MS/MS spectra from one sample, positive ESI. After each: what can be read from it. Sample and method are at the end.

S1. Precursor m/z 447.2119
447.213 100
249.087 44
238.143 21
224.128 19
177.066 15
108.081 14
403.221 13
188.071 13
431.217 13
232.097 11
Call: Likely formula C23H30N2O7 ([M+H]+, ion C23H31N2O7+). Elutes at 773 s.
Assigned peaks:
- 108.081 C7H10N+
- 177.066 C9H9N2O2+
- 188.071 C11H10NO2+
- 224.128 C12H18NO3+
- 232.097 C13H14NO3+
- 238.143 C13H20NO3+
- 249.087 C12H13N2O4+
- 403.221 C22H31N2O5+ (CO2 lost)
- 447.213 C23H31N2O7+ (precursor)

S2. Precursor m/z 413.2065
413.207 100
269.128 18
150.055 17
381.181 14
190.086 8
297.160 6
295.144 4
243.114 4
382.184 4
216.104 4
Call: Likely formula C23H28N2O5 ([M+H]+, ion C23H29N2O5+). Elutes at 723 s.
Assigned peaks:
- 150.055 C8H8NO2+
- 190.086 C11H12NO2+
- 243.114 C14H15N2O2+
- 269.128 C16H17N2O2+
- 295.144 C18H19N2O2+
- 297.160 C18H21N2O2+
- 381.181 C22H25N2O4+ (CH4O lost)
- 413.207 C23H29N2O5+ (precursor)

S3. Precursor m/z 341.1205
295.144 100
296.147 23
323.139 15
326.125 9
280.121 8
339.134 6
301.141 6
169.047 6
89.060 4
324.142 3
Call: Unknown. Elutes at 720 s.

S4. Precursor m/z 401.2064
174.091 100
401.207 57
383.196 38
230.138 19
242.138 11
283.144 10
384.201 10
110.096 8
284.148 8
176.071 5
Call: Likely formula C22H28N2O5 ([M+H]+, ion C22H29N2O5+). Elutes at 685 s.
Assigned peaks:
- 110.096 C7H12N+
- 174.091 C11H12NO+
- 176.071 C10H10NO2+
- 230.138 C11H20NO4+
- 242.138 C12H20NO4+
- 283.144 C17H19N2O2+
- 284.148 C14H22NO5+
- 383.196 C22H27N2O4+ (H2O lost)
- 401.207 C22H29N2O5+ (precursor)

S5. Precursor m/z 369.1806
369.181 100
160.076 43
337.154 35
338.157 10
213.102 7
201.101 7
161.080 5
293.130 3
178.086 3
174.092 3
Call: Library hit: Mitraphylline; C21H24N2O4; [M+H]+; COC(=O)C1=COC(C)C2CN3CCC4(C(=O)Nc5ccccc54)C3CC12. Elutes at 778 s.
Assigned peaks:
- 160.076 C10H10NO+
- 178.086 C10H12NO2+
- 201.101 C12H13N2O+
- 213.102 C13H13N2O+
- 293.130 C18H17N2O2+ (C3H8O2 lost)
- 337.154 C20H21N2O3+ (CH4O lost)
- 369.181 C21H25N2O4+ (precursor)

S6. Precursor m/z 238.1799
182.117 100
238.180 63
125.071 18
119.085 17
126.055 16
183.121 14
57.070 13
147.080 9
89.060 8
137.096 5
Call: Likely formula C14H23NO2 ([M+H]+, ion C14H24NO2+). Elutes at 768 s.
Assigned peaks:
- 57.070 C4H9+
- 119.085 C9H11+
- 126.055 C6H8NO2+
- 137.096 C9H13O+
- 182.117 C10H16NO2+ (C4H8 lost)
- 238.180 C14H24NO2+ (precursor)

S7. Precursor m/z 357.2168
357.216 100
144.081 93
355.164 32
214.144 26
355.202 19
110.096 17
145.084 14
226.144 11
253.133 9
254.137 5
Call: Likely formula C21H28N2O3 ([M+H]+, ion C21H29N2O3+). Elutes at 679 s.
Assigned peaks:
- 110.096 C7H12N+
- 144.081 C10H10N+
- 214.144 C11H20NO3+
- 226.144 C12H20NO3+
- 253.133 C16H17N2O+
- 357.216 C21H29N2O3+ (precursor)
Chance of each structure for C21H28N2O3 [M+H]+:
- CCC1CN2CCc3c([nH]c4ccccc34)C2CC1C(CO)C(=O)OC, p=0.50
- none of these, p=0.50

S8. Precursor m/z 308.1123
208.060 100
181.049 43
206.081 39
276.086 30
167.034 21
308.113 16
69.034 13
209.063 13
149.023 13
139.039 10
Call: Best ion formula, uncertain: C15H18NO6+. Elutes at 706 s.
Assigned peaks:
- 69.034 C4H5O+
- 139.039 C7H7O3+
- 149.023 C8H5O3+
- 167.034 C8H7O4+
- 181.049 C9H9O4+
- 206.081 C11H12NO3+
- 208.060 C10H10NO4+
- 276.086 C14H14NO5+ (CH4O lost)
- 308.113 C15H18NO6+ (precursor)

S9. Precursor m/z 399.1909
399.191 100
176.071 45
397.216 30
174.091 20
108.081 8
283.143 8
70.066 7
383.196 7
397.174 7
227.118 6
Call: Likely formula C22H26N2O5 ([M+H]+, ion C22H27N2O5+). Elutes at 710 s.
Assigned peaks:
- 70.066 C4H8N+
- 108.081 C7H10N+
- 174.091 C11H12NO+
- 176.071 C10H10NO2+
- 227.118 C14H15N2O+
- 283.143 C17H19N2O2+
- 399.191 C22H27N2O5+ (precursor)

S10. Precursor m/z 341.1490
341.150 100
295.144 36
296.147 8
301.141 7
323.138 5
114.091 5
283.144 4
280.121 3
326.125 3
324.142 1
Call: Likely formula C19H20N2O4 ([M+H]+, ion C19H21N2O4+). Elutes at 717 s.
Assigned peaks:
- 114.091 C6H12NO+
- 283.144 C17H19N2O2+ (C2H2O2 lost)
- 295.144 C18H19N2O2+ (CH2O2 lost)
- 323.138 C19H19N2O3+ (H2O lost)
- 341.150 C19H21N2O4+ (precursor)
Chance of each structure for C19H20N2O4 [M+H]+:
- CCCc1c(C)c(O)nc2c1C(=O)c1c(nc(O)c(C)c1CC)C2=O (in silico), p=0.10
- none of these, p=0.90

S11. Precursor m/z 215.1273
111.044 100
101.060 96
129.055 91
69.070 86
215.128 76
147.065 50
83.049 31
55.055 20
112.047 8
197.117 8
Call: The ion is C11H19O4+. Elutes at 677 s.
Assigned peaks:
- 55.055 C4H7+
- 69.070 C5H9+
- 83.049 C5H7O+
- 101.060 C5H9O2+
- 111.044 C6H7O2+
- 129.055 C6H9O3+ (C5H10O lost)
- 147.065 C6H11O4+ (C5H8 lost)
- 197.117 C11H17O3+ (H2O lost)
- 215.128 C11H19O4+ (precursor)

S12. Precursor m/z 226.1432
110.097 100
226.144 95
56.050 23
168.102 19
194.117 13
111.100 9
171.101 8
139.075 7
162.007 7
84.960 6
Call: The ion is C12H20NO3+. Possibly formed in the source. Elutes at 683 s.
Assigned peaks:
- 56.050 C3H6N+
- 110.097 C7H12N+
- 139.075 C8H11O2+ (C4H9NO lost)
- 168.102 C9H14NO2+ (C3H6O lost)
- 171.101 C9H15O3+ (C3H5N lost)
- 194.117 C11H16NO2+ (CH4O lost)
- 226.144 C12H20NO3+ (precursor)

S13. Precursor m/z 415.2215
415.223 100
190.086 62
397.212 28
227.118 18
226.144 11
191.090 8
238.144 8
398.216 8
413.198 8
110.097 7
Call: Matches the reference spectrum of 7-Hydroxymitragynine. Formula C23H30N2O5, ion [M+H]+, structure CCC1CN2CCC3(O)C(=Nc4cccc(OC)c43)C2CC1C(=COC)C(=O)OC. Elutes at 701 s.
Assigned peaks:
- 110.097 C7H12N+
- 190.086 C11H12NO2+
- 226.144 C12H20NO3+
- 227.118 C14H15N2O+
- 238.144 C13H20NO3+
- 397.212 C23H29N2O4+ (H2O lost)
- 415.223 C23H31N2O5+ (precursor)

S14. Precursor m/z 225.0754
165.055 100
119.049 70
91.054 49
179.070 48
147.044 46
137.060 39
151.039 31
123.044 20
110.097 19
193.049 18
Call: The ion is C11H13O5+. Elutes at 714 s.
Assigned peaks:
- 91.054 C7H7+
- 119.049 C8H7O+
- 123.044 C7H7O2+
- 137.060 C8H9O2+ (C3H4O3 lost)
- 147.044 C9H7O2+ (C2H6O3 lost)
- 151.039 C8H7O3+ (C3H6O2 lost)
- 165.055 C9H9O3+ (C2H4O2 lost)
- 179.070 C10H11O3+ (CH2O2 lost)
- 193.049 C10H9O4+ (CH4O lost)

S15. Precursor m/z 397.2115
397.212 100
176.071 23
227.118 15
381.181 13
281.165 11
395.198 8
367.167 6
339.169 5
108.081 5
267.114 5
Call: Likely formula C23H28N2O4 ([M+H]+, ion C23H29N2O4+). Elutes at 710 s.
Assigned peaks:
- 108.081 C7H10N+
- 176.071 C10H10NO2+
- 227.118 C14H15N2O+
- 267.114 C16H15N2O2+
- 281.165 C18H21N2O+
- 339.169 C20H23N2O3+ (C3H6O lost)
- 367.167 C21H23N2O4+ (C2H6 lost)
- 381.181 C22H25N2O4+ (CH4 lost)
- 397.212 C23H29N2O4+ (precursor)

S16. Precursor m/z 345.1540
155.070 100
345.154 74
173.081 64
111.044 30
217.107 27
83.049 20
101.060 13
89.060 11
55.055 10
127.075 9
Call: The ion is C16H25O8+. Elutes at 769 s.
Assigned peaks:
- 55.055 C4H7+
- 83.049 C5H7O+
- 89.060 C4H9O2+
- 101.060 C5H9O2+
- 111.044 C6H7O2+
- 127.075 C7H11O2+
- 155.070 C8H11O3+
- 173.081 C8H13O4+
- 217.107 C10H17O5+
- 345.154 C16H25O8+ (precursor)

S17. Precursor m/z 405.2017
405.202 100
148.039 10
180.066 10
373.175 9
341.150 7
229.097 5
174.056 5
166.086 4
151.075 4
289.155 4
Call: Likely formula C21H28N2O6 ([M+H]+, ion C21H29N2O6+). Elutes at 740 s.
Assigned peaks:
- 148.039 C8H6NO2+
- 151.075 C9H11O2+
- 166.086 C9H12NO2+
- 174.056 C10H8NO2+
- 180.066 C9H10NO3+
- 229.097 C13H13N2O2+
- 289.155 C16H21N2O3+
- 341.150 C19H21N2O4+ (C2H8O2 lost)
- 373.175 C20H25N2O5+ (CH4O lost)
- 405.202 C21H29N2O6+ (precursor)

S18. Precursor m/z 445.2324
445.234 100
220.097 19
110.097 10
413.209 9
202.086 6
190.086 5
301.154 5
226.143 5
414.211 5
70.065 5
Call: Likely formula C24H32N2O6 ([M+H]+, ion C24H33N2O6+). Elutes at 726 s.
Assigned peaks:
- 70.065 C4H8N+
- 110.097 C7H12N+
- 190.086 C11H12NO2+
- 202.086 C12H12NO2+
- 220.097 C12H14NO3+
- 226.143 C12H20NO3+
- 301.154 C17H21N2O3+
- 413.209 C23H29N2O5+ (CH4O lost)
- 445.234 C24H33N2O6+ (precursor)
Chance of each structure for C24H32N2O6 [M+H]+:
- CCC1CN2CCC3(O)C(=Nc4ccc(OC)c(OC)c43)C2CC1C(=COC)C(=O)OC, p=0.13
- CCC1CN2CCC3(Nc4ccc(OC)c(OC)c4C3=O)C2CC1C(=COC)C(=O)OC (in silico), p=0.08
- CCC1CN2CCC3(Nc4cc(OC)cc(OC)c4C3=O)C2CC1C(=COC)C(=O)OC, p=0.06
- CCC1CN2CCC34OCOC3(Nc3cccc(OC)c34)C2CC1C(=COC)C(=O)OC, p=0.03
- none of these, p=0.70

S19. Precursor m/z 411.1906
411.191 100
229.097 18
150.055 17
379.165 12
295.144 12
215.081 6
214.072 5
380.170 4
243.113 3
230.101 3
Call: Likely formula C23H26N2O5 ([M+H]+, ion C23H27N2O5+). Elutes at 700 s.
Assigned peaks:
- 150.055 C8H8NO2+
- 214.072 C9H12NO5+
- 215.081 C12H11N2O2+
- 229.097 C13H13N2O2+
- 243.113 C14H15N2O2+
- 295.144 C18H19N2O2+
- 379.165 C22H23N2O4+ (CH4O lost)
- 411.191 C23H27N2O5+ (precursor)

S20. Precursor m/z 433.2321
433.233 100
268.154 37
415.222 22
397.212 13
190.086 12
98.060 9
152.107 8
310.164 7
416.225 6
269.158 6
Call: Likely formula C23H32N2O6 ([M+H]+, ion C23H33N2O6+). Elutes at 702 s.
Assigned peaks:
- 98.060 C5H8NO+
- 152.107 C9H14NO+
- 190.086 C11H12NO2+
- 268.154 C14H22NO4+
- 310.164 C16H24NO5+
- 397.212 C23H29N2O4+ (2 H2O lost)
- 415.222 C23H31N2O5+ (H2O lost)
- 433.233 C23H33N2O6+ (precursor)
Chance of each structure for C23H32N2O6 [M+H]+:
- CCC1CN2CCC3(O)c4c(cccc4OC)NC3(O)C2CC1C(=COC)C(=O)OC, p=0.18
- none of these, p=0.82

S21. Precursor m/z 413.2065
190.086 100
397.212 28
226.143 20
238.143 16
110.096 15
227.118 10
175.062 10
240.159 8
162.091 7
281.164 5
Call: Likely formula C23H28N2O5 ([M+H]+, ion C23H29N2O5+). Elutes at 683 s.
Assigned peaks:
- 110.096 C7H12N+
- 162.091 C10H12NO+
- 190.086 C11H12NO2+
- 226.143 C12H20NO3+
- 227.118 C14H15N2O+
- 238.143 C13H20NO3+
- 240.159 C13H22NO3+
- 281.164 C18H21N2O+

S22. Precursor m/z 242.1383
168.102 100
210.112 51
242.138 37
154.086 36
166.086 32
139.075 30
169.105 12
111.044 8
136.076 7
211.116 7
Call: The ion is C12H20NO4+. Elutes at 739 s.
Assigned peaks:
- 111.044 C6H7O2+
- 136.076 C8H10NO+
- 139.075 C8H11O2+
- 154.086 C8H12NO2+ (C4H8O2 lost)
- 166.086 C9H12NO2+ (C3H8O2 lost)
- 168.102 C9H14NO2+ (C3H6O2 lost)
- 210.112 C11H16NO3+ (CH4O lost)
- 242.138 C12H20NO4+ (precursor)

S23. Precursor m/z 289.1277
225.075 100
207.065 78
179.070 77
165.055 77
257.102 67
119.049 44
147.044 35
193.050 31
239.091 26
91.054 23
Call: Likely formula C13H20O7 ([M+H]+, ion C13H21O7+). Elutes at 712 s.
Assigned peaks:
- 91.054 C7H7+
- 119.049 C8H7O+
- 147.044 C9H7O2+
- 179.070 C10H11O3+
- 193.050 C10H9O4+ (C3H12O3 lost)
- 207.065 C11H11O4+ (C2H10O3 lost)
- 225.075 C11H13O5+ (C2H8O2 lost)
- 239.091 C12H15O5+ (CH6O2 lost)
- 257.102 C12H17O6+ (CH4O lost)

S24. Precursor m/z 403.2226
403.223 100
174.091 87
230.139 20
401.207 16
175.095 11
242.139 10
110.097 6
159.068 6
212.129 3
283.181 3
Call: Likely formula C22H30N2O5 ([M+H]+, ion C22H31N2O5+). Elutes at 701 s.
Assigned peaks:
- 110.097 C7H12N+
- 174.091 C11H12NO+
- 230.139 C11H20NO4+
- 242.139 C12H20NO4+
- 403.223 C22H31N2O5+ (precursor)

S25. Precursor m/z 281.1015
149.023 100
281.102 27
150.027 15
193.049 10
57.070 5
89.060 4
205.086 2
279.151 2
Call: Formula only (level 4): ion C14H17O6+; adduct uncertain. Elutes at 708 s.
Assigned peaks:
- 57.070 C4H9+
- 149.023 C8H5O3+
- 193.049 C10H9O4+ (C4H8O2 lost)
- 281.102 C14H17O6+ (precursor)

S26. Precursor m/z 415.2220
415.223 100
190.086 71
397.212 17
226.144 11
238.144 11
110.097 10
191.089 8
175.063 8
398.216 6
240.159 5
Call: Level 2: 7-Hydroxymitragynine | C23H30N2O5 | [M+H]+ | CCC1CN2CCC3(O)C(=Nc4cccc(OC)c43)C2CC1C(=COC)C(=O)OC. Elutes at 675 s.
Assigned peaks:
- 110.097 C7H12N+
- 175.063 C10H9NO2+•
- 190.086 C11H12NO2+
- 226.144 C12H20NO3+
- 238.144 C13H20NO3+
- 240.159 C13H22NO3+
- 397.212 C23H29N2O4+ (H2O lost)
- 415.223 C23H31N2O5+ (precursor)

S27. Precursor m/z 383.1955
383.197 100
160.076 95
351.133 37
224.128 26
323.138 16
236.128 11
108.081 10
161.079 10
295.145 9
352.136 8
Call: The ion is C22H27N2O4+. Possibly formed in the source. Elutes at 684 s.
Assigned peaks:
- 108.081 C7H10N+
- 160.076 C10H10NO+
- 224.128 C12H18NO3+
- 236.128 C13H18NO3+
- 295.145 C18H19N2O2+ (C4H8O2 lost)
- 323.138 C19H19N2O3+ (C3H8O lost)
- 383.197 C22H27N2O4+ (precursor)

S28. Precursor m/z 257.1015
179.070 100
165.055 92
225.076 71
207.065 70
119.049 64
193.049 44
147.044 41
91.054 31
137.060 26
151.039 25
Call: Likely formula C12H16O6 ([M+H]+, ion C12H17O6+). Elutes at 702 s.
Assigned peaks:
- 91.054 C7H7+
- 119.049 C8H7O+
- 137.060 C8H9O2+
- 147.044 C9H7O2+
- 151.039 C8H7O3+
- 165.055 C9H9O3+ (C3H8O3 lost)
- 179.070 C10H11O3+ (C2H6O3 lost)
- 193.049 C10H9O4+ (C2H8O2 lost)
- 207.065 C11H11O4+ (CH6O2 lost)
- 225.076 C11H13O5+ (CH4O lost)

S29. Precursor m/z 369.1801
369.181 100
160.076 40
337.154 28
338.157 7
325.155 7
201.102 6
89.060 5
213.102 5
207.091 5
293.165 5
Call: [M+H]+ of C21H24N2O4. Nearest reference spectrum Mitraphylline, C1C2C(C(=O)OC)=COC(C)C2CN2CCC3(C(=O)Nc4ccccc43)C12; the fit is partial, so an isomer is as likely. Elutes at 707 s.
Assigned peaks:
- 160.076 C10H10NO+
- 201.102 C12H13N2O+
- 213.102 C13H13N2O+
- 325.155 C19H21N2O3+ (C2H4O lost)
- 337.154 C20H21N2O3+ (CH4O lost)
- 369.181 C21H25N2O4+ (precursor)

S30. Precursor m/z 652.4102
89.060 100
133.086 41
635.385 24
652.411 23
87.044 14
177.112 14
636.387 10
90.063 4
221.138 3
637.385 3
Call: [M+NH4]+ of C28H58O15. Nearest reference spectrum HO-PEG14-OH, OCCOCCOCCOCCOCCOCCOCCOCCOCCOCCOCCOCCOCCOCCO; the fit is partial, so an isomer is as likely. Elutes at 685 s.
Assigned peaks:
- 87.044 C4H7O2+
- 89.060 C4H9O2+
- 133.086 C6H13O3+
- 177.112 C8H17O4+
- 221.138 C10H21O5+
- 652.411 C28H62NO15+ (precursor)

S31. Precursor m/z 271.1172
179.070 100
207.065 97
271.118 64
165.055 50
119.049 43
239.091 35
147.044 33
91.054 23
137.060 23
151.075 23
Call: Likely formula C13H18O6 ([M+H]+, ion C13H19O6+). Elutes at 713 s.
Assigned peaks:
- 91.054 C7H7+
- 119.049 C8H7O+
- 137.060 C8H9O2+
- 147.044 C9H7O2+
- 151.075 C9H11O2+
- 165.055 C9H9O3+
- 179.070 C10H11O3+ (C3H8O3 lost)
- 207.065 C11H11O4+ (C2H8O2 lost)
- 239.091 C12H15O5+ (CH4O lost)
- 271.118 C13H19O6+ (precursor)

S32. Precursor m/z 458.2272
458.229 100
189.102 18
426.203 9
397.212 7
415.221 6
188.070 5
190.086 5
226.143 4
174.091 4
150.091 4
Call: Likely formula C24H31N3O6 ([M+H]+, ion C24H32N3O6+). Elutes at 748 s.
Assigned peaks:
- 150.091 C9H12NO+
- 174.091 C11H12NO+
- 188.070 C11H10NO2+
- 189.102 C11H13N2O+
- 190.086 C11H12NO2+
- 226.143 C12H20NO3+
- 397.212 C23H29N2O4+ (CH3NO2 lost)
- 415.221 C23H31N2O5+ (HNCO lost)
- 426.203 C23H28N3O5+ (CH4O lost)
- 458.229 C24H32N3O6+ (precursor)

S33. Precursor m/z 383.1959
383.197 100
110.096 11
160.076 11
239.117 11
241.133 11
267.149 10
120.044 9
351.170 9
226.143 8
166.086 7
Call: The ion is C22H27N2O4+. Possibly formed in the source. Elutes at 720 s.
Assigned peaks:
- 110.096 C7H12N+
- 120.044 C7H6NO+
- 160.076 C10H10NO+
- 166.086 C9H12NO2+
- 226.143 C12H20NO3+
- 239.117 C15H15N2O+
- 241.133 C15H17N2O+
- 267.149 C17H19N2O+
- 351.170 C21H23N2O3+ (CH4O lost)
- 383.197 C22H27N2O4+ (precursor)

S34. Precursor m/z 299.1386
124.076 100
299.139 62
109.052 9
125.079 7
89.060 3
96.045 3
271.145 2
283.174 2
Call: Likely formula C17H18N2O3 ([M+H]+, ion C17H19N2O3+). Elutes at 733 s.
Assigned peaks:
- 124.076 C7H10NO+
- 299.139 C17H19N2O3+ (precursor)

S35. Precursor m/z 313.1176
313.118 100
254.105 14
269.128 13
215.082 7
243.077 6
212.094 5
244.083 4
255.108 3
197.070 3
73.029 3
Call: Best ion formula, uncertain: C17H17N2O4+. Elutes at 697 s.
Assigned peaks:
- 73.029 C3H5O2+
- 197.070 C12H9N2O+
- 212.094 C13H12N2O+•
- 215.082 C12H11N2O2+ (C5H6O2 lost)
- 243.077 C13H11N2O3+ (C4H6O lost)
- 244.083 C13H12N2O3+•
- 254.105 C15H14N2O2+•
- 269.128 C16H17N2O2+ (CO2 lost)
- 313.118 C17H17N2O4+ (precursor)
Chance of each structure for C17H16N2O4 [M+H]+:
- COc1ccc(OC)c(-n2c(C)nc3cc(C(=O)O)ccc32)c1, p=0.17
- none of these, p=0.83

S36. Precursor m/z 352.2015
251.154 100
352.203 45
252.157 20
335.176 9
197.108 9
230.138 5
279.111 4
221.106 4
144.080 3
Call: The ion is C21H26N3O2+. Elutes at 758 s.
Assigned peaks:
- 197.108 C13H13N2+
- 251.154 C17H19N2+
- 279.111 C17H15N2O2+ (C4H11N lost)
- 335.176 C21H23N2O2+ (NH3 lost)
- 352.203 C21H26N3O2+ (precursor)

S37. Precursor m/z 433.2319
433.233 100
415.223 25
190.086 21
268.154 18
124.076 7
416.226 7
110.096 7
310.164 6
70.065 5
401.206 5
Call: Likely formula C23H32N2O6 ([M+H]+, ion C23H33N2O6+). Elutes at 678 s.
Assigned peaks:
- 70.065 C4H8N+
- 110.096 C7H12N+
- 124.076 C7H10NO+
- 190.086 C11H12NO2+
- 268.154 C14H22NO4+
- 310.164 C16H24NO5+
- 401.206 C22H29N2O5+ (CH4O lost)
- 415.223 C23H31N2O5+ (H2O lost)
- 433.233 C23H33N2O6+ (precursor)
Chance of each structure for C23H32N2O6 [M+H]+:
- CCC1CN2CCC3(O)c4c(cccc4OC)NC3(O)C2CC1C(=COC)C(=O)OC, p=0.18
- none of these, p=0.82

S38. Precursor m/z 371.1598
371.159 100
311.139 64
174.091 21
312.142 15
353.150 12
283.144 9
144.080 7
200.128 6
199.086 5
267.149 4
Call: Best ion formula, uncertain: C20H23N2O5+. Elutes at 730 s.
Assigned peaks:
- 144.080 C10H10N+
- 174.091 C11H12NO+
- 199.086 C12H11N2O+
- 200.128 C10H18NO3+
- 267.149 C17H19N2O+
- 283.144 C17H19N2O2+ (C3H4O3 lost)
- 311.139 C18H19N2O3+ (C2H4O2 lost)
- 353.150 C20H21N2O4+ (H2O lost)
- 371.159 C20H23N2O5+ (precursor)

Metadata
Source: Mitragyna speciosa
Instrument: Q Exactive Plus
Method: positive mode, Q Exactive Plus
Material: leaf
Strain: red vein
Dataset: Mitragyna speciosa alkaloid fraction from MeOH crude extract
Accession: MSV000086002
